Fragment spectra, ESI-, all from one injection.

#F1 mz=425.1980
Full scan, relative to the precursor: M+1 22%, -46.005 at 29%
246.018 5.8
253.051 8.0 C15H9O4- loss of C10H20O2
261.078 3.6 C14H13O5- loss of C11H16O
273.077 3.1 C15H13O5- loss of C10H16O
289.072 11.9 C15H13O6- loss of C10H16
312.138 6.0 C19H20O4-•
323.093 3.0 C19H15O5- loss of C6H14O
354.148 5.7 C21H22O5-•
381.209 14.2 C24H29O4- loss of CO2
382.144 8.6 C22H22O6-•
383.150 2.4
397.202 2.8 C24H29O5- loss of CO
407.189 3.0 C25H27O5- loss of H2O
425.198 100.0 C25H29O6- (precursor)
Call: The ion is C25H29O6-. Confidence 1.00. RT = 442 s Energy setting: 30.

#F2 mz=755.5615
116.929 27.1
152.996 38.9 C3H6O5P-
279.234 34.3 C18H31O2-
339.327 100.0 C22H43O2-
340.331 9.0
475.320 7.7 C25H48O6P-
493.331 6.1 C25H50O7P-
Call: C43H80O8P-; most likely C43H81O8P as [M-H]-. No structure assigned. Likely class: Glycerophospholipids. Confidence 0.99. RT = 443 s Energy setting: 30.

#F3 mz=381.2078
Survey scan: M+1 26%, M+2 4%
245.083 2.5 C14H13O4- loss of C10H16
284.143 2.2 C18H20O3-•
297.114 3.4 C18H17O4- loss of C6H12
311.129 1.0 C19H19O4- loss of C5H10
312.138 17.0 C19H20O4-•
313.141 1.2
381.208 100.0 C24H29O4- (precursor)
Call: The ion is C24H29O4-. Confidence 0.97. RT = 443 s Energy setting: 30.

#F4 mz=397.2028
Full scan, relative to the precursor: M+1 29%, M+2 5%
261.078 5.3 C14H13O5- loss of C10H16
300.138 3.1 C18H20O4-•
313.109 8.1 C18H17O5- loss of C6H12
328.133 18.8 C19H20O5-•
329.135 1.6
379.192 0.9 C24H27O4- loss of H2O
397.203 100.0 C24H29O5- (precursor)
Call: The ion is C24H29O5-. Confidence 0.98. RT = 443 s Energy setting: 30.

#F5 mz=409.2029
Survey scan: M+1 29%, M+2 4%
245.083 1.1 C14H13O4- loss of C11H16O
272.095 1.2
273.077 26.4 C15H13O5- loss of C10H16
274.081 2.0
284.142 5.6 C18H20O3-•
297.112 1.4
311.126 1.5
312.137 8.1 C19H20O4-•
340.133 3.0 C20H20O5-•
409.203 100.0 C25H29O5- (precursor)
Call: C25H29O5-; most likely C25H30O5 as [M-H]-. No structure assigned. Confidence 1.00. RT = 445 s Energy setting: 30.
Structure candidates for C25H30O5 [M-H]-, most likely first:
15% CC(C)=CCC1C(C)=CCC2(C)C(=O)c3c(c(C=O)c(O)c(O)c3C(C)C)C(=O)C12
9% Heliocide H4, CC(C)=CCC1C(C)=CCC2C(=O)c3c(C=O)c(O)c(O)c(C(C)C)c3C(=O)C21C
9% CC(C)=CCCC1=CCC2(C)C(=O)c3c(c(C=O)c(O)c(O)c3C(C)C)C(=O)C2C1
9% CC(C)=CCCC1=CCC2C(=O)c3c(C=O)c(O)c(O)c(C(C)C)c3C(=O)C2(C)C1
58% other

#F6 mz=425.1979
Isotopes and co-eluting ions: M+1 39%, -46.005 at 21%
240.111 1.6
246.018 7.3
261.077 2.9 C14H13O5- loss of C11H16O
273.077 4.5 C15H13O5- loss of C10H16O
289.073 11.9 C15H13O6- loss of C10H16
312.136 5.7
323.094 2.1 C19H15O5- loss of C6H14O
354.149 5.1 C21H22O5-•
381.208 15.8 C24H29O4- loss of CO2
382.143 10.7 C22H22O6-•
383.150 4.9 C22H23O6- loss of C3H6
397.202 3.4 C24H29O5- loss of CO
407.189 2.7
425.198 100.0 C25H29O6- (precursor)
Call: The ion is C25H29O6-. Confidence 1.00. RT = 446 s Energy setting: 30.

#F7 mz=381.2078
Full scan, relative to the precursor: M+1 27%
245.083 3.2 C14H13O4- loss of C10H16
284.142 2.2 C18H20O3-•
284.268 0.9
297.114 3.5 C18H17O4- loss of C6H12
311.129 0.8 C19H19O4- loss of C5H10
312.138 19.6 C19H20O4-•
313.142 1.3
381.208 100.0 C24H29O4- (precursor)
Call: The ion is C24H29O4-. Confidence 0.97. RT = 447 s Energy setting: 30.

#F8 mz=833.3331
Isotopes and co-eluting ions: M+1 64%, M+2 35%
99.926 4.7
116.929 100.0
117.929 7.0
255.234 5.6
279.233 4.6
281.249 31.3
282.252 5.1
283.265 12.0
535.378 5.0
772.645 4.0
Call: Not annotated. RT = 447 s Energy setting: 30.

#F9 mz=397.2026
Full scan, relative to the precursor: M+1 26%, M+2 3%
261.077 7.3 C14H13O5- loss of C10H16
300.138 3.0 C18H20O4-•
313.109 8.4 C18H17O5- loss of C6H12
328.133 18.8 C19H20O5-•
329.136 1.8
351.365 0.9
379.193 1.6 C24H27O4- loss of H2O
397.203 100.0 C24H29O5- (precursor)
Call: The ion is C24H29O5-. Confidence 0.98. RT = 448 s Energy setting: 30.

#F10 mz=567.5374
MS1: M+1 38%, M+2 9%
283.265 100.0 C18H35O2-
284.269 9.4
Call: The ion is C36H71O4-. Confidence 0.99. RT = 449 s Energy setting: 30.

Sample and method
Instrument: Thermo Orbitrap Exploris 120
Method: negative ion mode
Group: thermophile
Treatment: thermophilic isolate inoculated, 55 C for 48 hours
Strain: isolate CR2
Material: sterilized milk culture
This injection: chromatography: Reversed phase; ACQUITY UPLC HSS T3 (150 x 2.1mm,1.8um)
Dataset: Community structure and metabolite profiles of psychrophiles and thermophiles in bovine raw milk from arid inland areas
